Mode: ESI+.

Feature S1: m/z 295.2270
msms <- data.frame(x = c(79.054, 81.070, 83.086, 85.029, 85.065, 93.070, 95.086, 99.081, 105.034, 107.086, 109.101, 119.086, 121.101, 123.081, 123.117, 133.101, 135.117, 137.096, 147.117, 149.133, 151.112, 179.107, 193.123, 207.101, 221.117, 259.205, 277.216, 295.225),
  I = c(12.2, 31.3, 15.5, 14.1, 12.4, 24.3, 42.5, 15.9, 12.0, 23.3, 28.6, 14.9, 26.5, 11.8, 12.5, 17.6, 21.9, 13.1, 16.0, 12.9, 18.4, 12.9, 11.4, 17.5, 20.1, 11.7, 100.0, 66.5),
  assignment = c("C6H7+", "C6H9+", "C6H11+", NA, NA, "C7H9+", "C7H11+", "C6H11O+", NA, "C8H11+", "C8H13+", "C9H11+", "C9H13+", NA, "C9H15+", "C10H13+", "C10H15+", "C9H13O+", "C11H15+", "C11H17+", "C10H15O+", NA, NA, NA, NA, "C18H27O+ (loss of 2 H2O)", "C18H29O2+ (loss of H2O)", "C18H31O3+ precursor"))
Annotation: C18H30O3, [M+H]+: FA 18:3;O or an isomer (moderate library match). Belongs to fatty acid. tR 10.0 min.

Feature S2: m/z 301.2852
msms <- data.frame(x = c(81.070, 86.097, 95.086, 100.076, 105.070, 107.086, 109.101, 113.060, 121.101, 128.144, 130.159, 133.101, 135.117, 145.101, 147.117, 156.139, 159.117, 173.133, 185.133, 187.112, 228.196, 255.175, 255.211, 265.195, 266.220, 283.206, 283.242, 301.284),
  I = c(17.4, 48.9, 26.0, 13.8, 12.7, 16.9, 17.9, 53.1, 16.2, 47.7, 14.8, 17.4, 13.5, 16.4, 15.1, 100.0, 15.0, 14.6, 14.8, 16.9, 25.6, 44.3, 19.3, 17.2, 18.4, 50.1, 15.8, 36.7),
  assignment = c("C6H9+", "C5H12N+", "C7H11+", "C5H10NO+", "C8H9+", "C8H11+", "C8H13+", "C6H9O2+", "C9H13+", "C8H18N+", "C8H20N+", "C10H13+", "C10H15+", "C11H13+", "C11H15+", "C9H18NO+", "C12H15+", NA, NA, NA, "C13H26NO2+ (loss of C4H11N)", NA, NA, NA, NA, NA, NA, "C17H37N2O2+ precursor"))
Annotation: Ion formula C17H37N2O2+; adduct and structure open. Another ion of the same compound would help confirm this. Confidence 0.93. tR 10.3 min.

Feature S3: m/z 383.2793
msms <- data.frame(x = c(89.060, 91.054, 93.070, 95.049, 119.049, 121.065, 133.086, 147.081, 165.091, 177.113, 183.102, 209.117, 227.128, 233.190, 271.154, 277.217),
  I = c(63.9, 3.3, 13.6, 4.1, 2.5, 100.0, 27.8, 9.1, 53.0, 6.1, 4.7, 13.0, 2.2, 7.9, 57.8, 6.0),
  assignment = c(NA, NA, "C7H9+", "C6H7O+", NA, "C8H9O+", NA, "C10H11O+", "C10H13O2+", NA, "C10H15O3+", "C12H17O3+", NA, "C16H25O+", "C14H23O5+", "C18H29O2+"))
Annotation: Ion formula C22H39O5+; adduct and structure open. Likely class: Benzene and substituted derivatives. Confidence 1.00. tR 10.4 min.

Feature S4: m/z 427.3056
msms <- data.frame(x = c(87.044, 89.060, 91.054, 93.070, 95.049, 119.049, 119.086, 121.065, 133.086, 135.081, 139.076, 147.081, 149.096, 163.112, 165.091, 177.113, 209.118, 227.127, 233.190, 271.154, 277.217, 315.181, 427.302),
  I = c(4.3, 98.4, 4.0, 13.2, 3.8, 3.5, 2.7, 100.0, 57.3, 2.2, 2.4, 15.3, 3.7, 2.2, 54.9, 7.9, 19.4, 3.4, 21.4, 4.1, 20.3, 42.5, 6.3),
  assignment = c("C4H7O2+", NA, "C7H7+", "C7H9+", NA, NA, NA, "C8H9O+", NA, NA, NA, "C10H11O+", NA, NA, "C10H13O2+", NA, "C12H17O3+", NA, "C16H25O+", "C14H23O5+", "C18H29O2+", "C16H27O6+", "C24H43O6+ precursor"))
Annotation: Ion formula C24H43O6+; adduct and structure open. Confidence 0.98. tR 10.5 min.

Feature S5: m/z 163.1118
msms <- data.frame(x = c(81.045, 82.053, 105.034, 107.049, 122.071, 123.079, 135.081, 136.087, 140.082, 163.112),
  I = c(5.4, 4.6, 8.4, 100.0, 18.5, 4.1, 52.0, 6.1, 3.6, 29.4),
  assignment = c(NA, NA, "C7H5O+ (loss of C4H10)", "C7H7O+ (loss of C4H8)", NA, NA, "C9H11O+ (loss of C2H4)", NA, NA, "C11H15O+ precursor"))
Annotation: Ion formula C11H15O+; adduct and structure open. Confidence 1.00. tR 11.0 min.
Candidates for C11H16O2 [M+H-H2O]+, with the chance of each: 1-(4-ethoxyphenyl)propan-1-ol, CCOc1ccc(C(O)CC)cc1: 0.18; other: 0.82

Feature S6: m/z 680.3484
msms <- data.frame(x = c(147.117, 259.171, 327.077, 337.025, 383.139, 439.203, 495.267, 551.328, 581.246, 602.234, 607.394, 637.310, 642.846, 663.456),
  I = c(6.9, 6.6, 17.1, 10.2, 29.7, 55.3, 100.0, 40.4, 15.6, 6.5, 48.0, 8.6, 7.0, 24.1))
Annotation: Unassigned. tR 11.1 min.

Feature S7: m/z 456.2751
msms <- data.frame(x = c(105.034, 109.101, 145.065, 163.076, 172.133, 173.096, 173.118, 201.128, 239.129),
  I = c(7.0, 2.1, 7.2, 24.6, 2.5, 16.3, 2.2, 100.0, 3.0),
  assignment = c("C7H5O+", NA, "C10H9O+", "C10H11O2+", NA, "C12H13O+", NA, "C14H17O+", NA))
Annotation: Ion formula C27H38NO5+; adduct and structure open. Confidence 0.92. tR 11.1 min.

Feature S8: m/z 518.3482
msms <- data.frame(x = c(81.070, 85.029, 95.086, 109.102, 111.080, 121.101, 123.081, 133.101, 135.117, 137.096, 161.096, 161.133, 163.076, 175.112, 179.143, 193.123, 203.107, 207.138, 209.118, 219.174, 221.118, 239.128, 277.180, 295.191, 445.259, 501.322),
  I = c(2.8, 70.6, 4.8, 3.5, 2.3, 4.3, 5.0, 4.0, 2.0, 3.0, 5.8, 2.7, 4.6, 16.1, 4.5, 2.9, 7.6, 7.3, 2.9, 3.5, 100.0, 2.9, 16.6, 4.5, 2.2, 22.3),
  assignment = c(NA, "C4H5O2+", "C7H11+", NA, NA, "C9H13+", "C8H11O+", NA, NA, NA, "C11H13O+", NA, "C10H11O2+", "C12H15O+", "C12H19O+", NA, "C13H15O2+", "C13H19O2+", NA, NA, "C13H17O3+", NA, "C17H25O3+", "C17H27O4+", NA, "C30H45O6+ (loss of NH3)"))
Annotation: C30H48NO6+; most likely C30H44O6 as [M+NH4]+. No structure assigned. Confidence 0.83. tR 11.1 min.

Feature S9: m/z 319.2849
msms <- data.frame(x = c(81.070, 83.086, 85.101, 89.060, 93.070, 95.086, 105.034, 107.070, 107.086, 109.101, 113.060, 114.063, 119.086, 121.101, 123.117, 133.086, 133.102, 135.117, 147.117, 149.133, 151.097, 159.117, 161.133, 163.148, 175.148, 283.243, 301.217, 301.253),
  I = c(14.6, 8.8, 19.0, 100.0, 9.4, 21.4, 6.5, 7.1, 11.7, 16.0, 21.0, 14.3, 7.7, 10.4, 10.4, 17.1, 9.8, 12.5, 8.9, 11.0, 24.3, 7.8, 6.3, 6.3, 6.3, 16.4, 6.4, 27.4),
  assignment = c("C6H9+", "C6H11+", "C6H13+", NA, "C7H9+", "C7H11+", NA, "C4H11O3+", "C8H11+", "C8H13+", "C6H9O2+", NA, "C9H11+", "C9H13+", "C9H15+", NA, "C10H13+", "C10H15+", "C11H15+", "C11H17+", "C6H15O4+", NA, "C12H17+", "C12H19+", "C13H19+", NA, NA, NA))
Annotation: C18H39O4+; most likely C18H38O4 as [M+H]+. No structure assigned. Confidence 0.95. tR 11.2 min.
Candidates for C18H38O4 [M+H]+, with the chance of each: Triethylene Glycol Monododecyl Ether, CCCCCCCCCCCCOCCOCCOCCO: 0.21; other: 0.79

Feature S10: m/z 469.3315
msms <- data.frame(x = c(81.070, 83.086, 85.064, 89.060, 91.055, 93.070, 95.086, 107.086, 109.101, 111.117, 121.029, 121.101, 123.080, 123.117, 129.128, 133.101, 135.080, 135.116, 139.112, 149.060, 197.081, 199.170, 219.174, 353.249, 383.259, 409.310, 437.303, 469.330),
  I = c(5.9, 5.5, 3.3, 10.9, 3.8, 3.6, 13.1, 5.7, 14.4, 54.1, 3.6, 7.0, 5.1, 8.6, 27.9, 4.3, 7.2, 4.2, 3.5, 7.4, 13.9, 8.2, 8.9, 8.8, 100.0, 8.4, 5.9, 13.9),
  assignment = c("C6H9+", "C6H11+", NA, NA, NA, NA, "C7H11+", "C8H11+", "C8H13+", "C8H15+", NA, "C9H13+", "C8H11O+", "C9H15+", "C8H17O+", "C10H13+", "C9H11O+", "C10H15+", NA, "C9H9O2+", "C10H13O4+", "C12H23O2+", "C15H23O+", NA, "C25H35O3+ (loss of C5H10O)", "C28H41O2+ (loss of C2H4O2)", NA, "C30H45O4+ precursor"))
Annotation: Ion formula C30H45O4+; adduct and structure open. Confidence 0.94. tR 11.2 min.

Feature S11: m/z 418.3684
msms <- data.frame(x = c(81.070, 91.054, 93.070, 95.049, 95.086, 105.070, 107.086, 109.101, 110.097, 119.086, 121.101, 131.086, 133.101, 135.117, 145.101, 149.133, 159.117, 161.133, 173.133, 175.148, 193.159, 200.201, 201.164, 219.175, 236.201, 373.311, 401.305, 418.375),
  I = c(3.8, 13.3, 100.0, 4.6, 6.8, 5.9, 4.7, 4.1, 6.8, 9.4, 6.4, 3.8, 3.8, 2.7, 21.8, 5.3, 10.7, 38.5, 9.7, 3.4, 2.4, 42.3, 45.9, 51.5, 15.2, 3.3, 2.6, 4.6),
  assignment = c(NA, "C7H7+", "C7H9+", "C6H7O+", "C7H11+", "C8H9+", "C8H11+", "C8H13+", "C7H12N+", "C9H11+", "C9H13+", NA, NA, NA, "C11H13+", "C11H17+", "C12H15+", "C12H17+", "C13H17+", NA, NA, "C12H26NO+", "C15H21+", "C15H23O+", "C15H26NO+", NA, NA, NA))
Annotation: Tentative composition C27H48NO2+. Confidence 0.79. tR 11.4 min.

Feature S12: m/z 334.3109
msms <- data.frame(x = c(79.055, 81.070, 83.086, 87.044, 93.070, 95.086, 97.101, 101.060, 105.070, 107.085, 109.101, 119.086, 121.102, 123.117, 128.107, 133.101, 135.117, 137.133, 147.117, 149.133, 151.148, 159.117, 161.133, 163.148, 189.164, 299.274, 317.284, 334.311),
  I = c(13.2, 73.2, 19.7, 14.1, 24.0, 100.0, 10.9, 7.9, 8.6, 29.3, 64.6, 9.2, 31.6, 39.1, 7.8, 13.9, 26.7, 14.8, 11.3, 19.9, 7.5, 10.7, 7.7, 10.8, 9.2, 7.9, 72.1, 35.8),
  assignment = c("C6H7+", "C6H9+", "C6H11+", NA, "C7H9+", "C7H11+", "C7H13+", NA, "C8H9+", "C8H11+", "C8H13+", "C9H11+", "C9H13+", "C9H15+", "C7H14NO+", "C10H13+", "C10H15+", "C10H17+", "C11H15+", "C11H17+", "C11H19+", "C12H15+", "C12H17+", "C12H19+", "C14H21+", "C22H35+ (loss of H2O + NH3)", "C22H37O+ (loss of NH3)", "C22H40NO+ precursor"))
Annotation: Ion formula C22H40NO+; adduct and structure open. Confidence 1.00. tR 11.5 min.

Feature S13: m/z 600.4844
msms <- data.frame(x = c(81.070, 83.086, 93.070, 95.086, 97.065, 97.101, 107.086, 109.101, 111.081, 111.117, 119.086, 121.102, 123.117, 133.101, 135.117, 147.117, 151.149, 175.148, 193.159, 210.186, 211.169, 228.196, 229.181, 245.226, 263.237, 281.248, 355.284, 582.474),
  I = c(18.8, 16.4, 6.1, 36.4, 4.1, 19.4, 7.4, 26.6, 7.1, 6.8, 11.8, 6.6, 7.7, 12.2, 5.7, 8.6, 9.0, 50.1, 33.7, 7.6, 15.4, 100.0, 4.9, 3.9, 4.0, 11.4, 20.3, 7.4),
  assignment = c("C6H9+", "C6H11+", "C7H9+", "C7H11+", "C6H9O+", "C7H13+", "C8H11+", "C8H13+", "C7H11O+", "C8H15+", "C9H11+", "C9H13+", "C9H15+", "C10H13+", "C10H15+", "C11H15+", "C11H19+", "C13H19+", "C13H21O+", "C13H24NO+", "C13H23O2+", "C13H26NO2+", "C13H25O3+", NA, NA, "C18H33O2+", "C21H39O4+", "C34H64NO6+ (loss of H2O)"))
Annotation: Formula only (level 4): C34H65NO7, [M+H]+. tR 11.5 min.

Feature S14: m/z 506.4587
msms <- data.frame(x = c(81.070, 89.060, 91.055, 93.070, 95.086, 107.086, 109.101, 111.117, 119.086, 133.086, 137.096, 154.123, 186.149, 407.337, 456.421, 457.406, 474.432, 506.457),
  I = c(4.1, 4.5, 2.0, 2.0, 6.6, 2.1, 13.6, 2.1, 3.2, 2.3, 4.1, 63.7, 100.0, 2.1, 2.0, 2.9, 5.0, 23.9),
  assignment = c("C6H9+", NA, NA, NA, "C7H11+", NA, "C8H13+", NA, NA, NA, "C9H13O+", "C9H16NO+", "C10H20NO2+", NA, NA, NA, "C31H56NO2+ (loss of CH4O)", "C32H60NO3+ precursor"))
Annotation: C32H60NO3+; most likely C32H59NO3 as [M+H]+. No structure assigned. Confidence 0.91. tR 11.5 min.
Candidates for C32H59NO3 [M+H]+, with the chance of each: CCCCCCCCC=CCCCCCCCCCCCC(=O)NCC1(CC(=O)OC)CCCCC1 (in silico): 0.20; other: 0.80

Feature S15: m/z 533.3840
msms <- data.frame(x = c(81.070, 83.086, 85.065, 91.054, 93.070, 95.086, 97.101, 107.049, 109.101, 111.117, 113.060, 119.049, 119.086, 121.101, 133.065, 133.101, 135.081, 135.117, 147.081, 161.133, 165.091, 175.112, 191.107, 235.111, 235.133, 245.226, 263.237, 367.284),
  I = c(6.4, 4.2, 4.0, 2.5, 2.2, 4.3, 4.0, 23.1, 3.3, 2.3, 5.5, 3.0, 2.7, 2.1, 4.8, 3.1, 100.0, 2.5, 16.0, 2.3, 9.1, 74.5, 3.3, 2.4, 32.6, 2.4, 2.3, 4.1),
  assignment = c("C6H9+", "C6H11+", "C5H9O+", NA, NA, "C7H11+", NA, "C7H7O+", NA, NA, "C6H9O2+", NA, NA, NA, "C9H9O+", NA, "C9H11O+", NA, "C10H11O+", NA, "C10H13O2+", "C12H15O+", NA, NA, "C14H19O3+", NA, NA, "C22H39O4+"))
Annotation: Tentative composition C32H53O6+. Confidence 0.79. tR 11.6 min.

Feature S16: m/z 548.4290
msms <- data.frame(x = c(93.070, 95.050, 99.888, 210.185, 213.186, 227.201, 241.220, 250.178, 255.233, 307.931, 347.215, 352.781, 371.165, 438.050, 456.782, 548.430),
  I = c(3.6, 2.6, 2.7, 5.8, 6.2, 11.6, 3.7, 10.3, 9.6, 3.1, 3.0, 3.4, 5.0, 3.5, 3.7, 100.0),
  assignment = c("C7H9+", NA, NA, "C13H24NO+", "C13H25O2+", "C14H27O2+", NA, "C13H25NNaO2+", "C16H31O2+", NA, NA, NA, NA, NA, NA, "C31H59NNaO5+ precursor"))
Annotation: C31H59NNaO5+; most likely C31H59NO5 as [M+Na]+. No structure assigned. Another ion of the same compound would help confirm this. Confidence 0.91. tR 11.8 min.

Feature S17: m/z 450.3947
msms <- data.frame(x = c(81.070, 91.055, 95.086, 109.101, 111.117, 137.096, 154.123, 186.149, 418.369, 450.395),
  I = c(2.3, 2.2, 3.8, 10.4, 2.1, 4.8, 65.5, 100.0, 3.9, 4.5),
  assignment = c(NA, NA, NA, "C8H13+", NA, "C9H13O+", "C9H16NO+", "C10H20NO2+", NA, "C28H52NO3+ precursor"))
Annotation: C28H52NO3+; most likely C28H51NO3 as [M+H]+. No structure assigned. Likely class: Fatty Acyls. Confidence 0.99. tR 12.0 min.
Candidates for C28H51NO3 [M+H]+, with the chance of each: CCCCCCCCC=CCCCCCCCC(=O)NCC1(CC(=O)OC)CCCCC1 (in silico): 0.15; other: 0.85

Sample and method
Source given for the study: environmental samples
Mass spectrometer: Q Exactive
Sample: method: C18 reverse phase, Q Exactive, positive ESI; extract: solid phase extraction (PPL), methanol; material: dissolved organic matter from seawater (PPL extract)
Title: Lab ETNP 2017 and 2018
